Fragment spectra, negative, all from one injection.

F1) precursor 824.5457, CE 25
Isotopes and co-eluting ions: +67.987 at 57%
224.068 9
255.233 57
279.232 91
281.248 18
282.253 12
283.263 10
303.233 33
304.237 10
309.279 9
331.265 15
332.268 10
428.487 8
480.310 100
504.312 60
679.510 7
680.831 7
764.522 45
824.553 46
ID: Level 3: PC 36:5 | C44H78NO8P | [M+HCOO]-. Sum composition; the individual chains are not resolved. Elutes at 8.4 min.
Assigned peaks: 224.068 C7H15NO5P- | 255.233 C16H31O2- | 279.232 C18H31O2- | 281.248 C18H33O2- | 303.233 C20H31O2- | 309.279 C20H37O2- | 331.265 C22H35O2- | 480.310 C23H47NO7P- | 764.522 C43H75NO8P- (loss of C2H4O2) | 824.553 precursor

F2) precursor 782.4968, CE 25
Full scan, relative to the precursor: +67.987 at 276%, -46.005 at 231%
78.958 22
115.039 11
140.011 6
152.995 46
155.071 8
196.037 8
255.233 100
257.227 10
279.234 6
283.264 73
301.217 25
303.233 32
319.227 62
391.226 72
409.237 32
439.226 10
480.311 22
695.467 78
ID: Head-group and chain ions give phosphatidylserine: PS 16:0_20:4, C42H74NO10P, [M-H]-. Double-bond positions are not determined. Elutes at 8.4 min.
Assigned peaks: 115.039 C5H7O3- | 140.011 C2H7NO4P- | 152.995 C3H6O5P- | 155.071 C8H11O3- | 196.037 C5H11NO5P- | 255.233 C16H31O2- | 257.227 C19H29- | 283.264 C18H35O2- | 301.217 C20H29O2- | 303.233 C20H31O2- | 319.227 C20H31O3- | 391.226 C19H36O6P- | 409.237 C19H38O7P- | 439.226 C23H36O6P- | 695.467 C39H68O8P- (loss of C3H5NO2)

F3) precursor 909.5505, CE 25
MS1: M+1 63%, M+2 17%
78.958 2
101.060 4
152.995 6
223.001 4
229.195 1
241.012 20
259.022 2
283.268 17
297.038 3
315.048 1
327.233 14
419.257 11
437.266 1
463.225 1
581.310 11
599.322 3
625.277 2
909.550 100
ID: PI 40:6, C49H83O13P, [M-H]- (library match). Only the total of carbons and double bonds is known. Compound class: phosphatidylinositol. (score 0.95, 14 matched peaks). Elutes at 8.4 min.
Assigned peaks: 152.995 C3H6O5P- | 223.001 C6H8O7P- | 241.012 C6H10O8P- | 259.022 C6H12O9P- | 297.038 C9H14O9P- | 315.048 C9H16O10P- | 327.233 C22H31O2- | 419.257 C21H40O6P- | 437.266 C21H42O7P- | 463.225 C25H36O6P- | 581.310 C27H50O11P- | 625.277 C31H46O11P- | 909.550 precursor

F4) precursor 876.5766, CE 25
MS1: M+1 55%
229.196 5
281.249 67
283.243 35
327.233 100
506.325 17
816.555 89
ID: phosphatidylcholine; PC 18:1_22:6; C48H82NO8P; [M+HCOO]-. Elutes at 8.4 min.
Assigned peaks: 229.196 C17H25- | 281.249 C18H33O2- | 283.243 C21H31- | 327.233 C22H31O2- | 506.325 C25H49NO7P- | 816.555 C47H79NO8P- (loss of C2H4O2)

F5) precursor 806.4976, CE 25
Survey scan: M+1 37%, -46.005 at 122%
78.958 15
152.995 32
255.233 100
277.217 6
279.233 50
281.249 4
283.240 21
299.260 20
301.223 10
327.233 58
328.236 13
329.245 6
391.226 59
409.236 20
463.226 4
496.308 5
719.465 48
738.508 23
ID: phosphatidylserine; PS 16:0_22:6; C44H74NO10P; [M-H]-. Chain lengths come from the fragments; sn-positions and double-bond positions are open. Elutes at 8.5 min.
Assigned peaks: 152.995 C3H6O5P- | 255.233 C16H31O2- | 277.217 C18H29O2- | 279.233 C18H31O2- | 281.249 C18H33O2- | 299.260 C18H35O3- | 327.233 C22H31O2- | 391.226 C19H36O6P- | 409.236 C19H38O7P- | 463.226 C25H36O6P- | 496.308 C30H42NO5- | 719.465 C41H68O8P- (loss of C3H5NO2)

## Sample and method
Organism or sample type: Mus musculus
Acquired on: Thermo Q Exactive Plus Orbitrap
Study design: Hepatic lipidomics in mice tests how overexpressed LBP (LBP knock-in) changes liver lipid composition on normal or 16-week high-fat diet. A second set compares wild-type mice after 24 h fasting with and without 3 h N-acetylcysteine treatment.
Run details: material: liver; method: negative mode, reversed phase C18; genotype: wild type; treatment: 24 h fasting, no NAC; chromatography: Reversed phase; ACQUITY UPLC CSH C18 (100 x 2.1mm,1.7um)
Study: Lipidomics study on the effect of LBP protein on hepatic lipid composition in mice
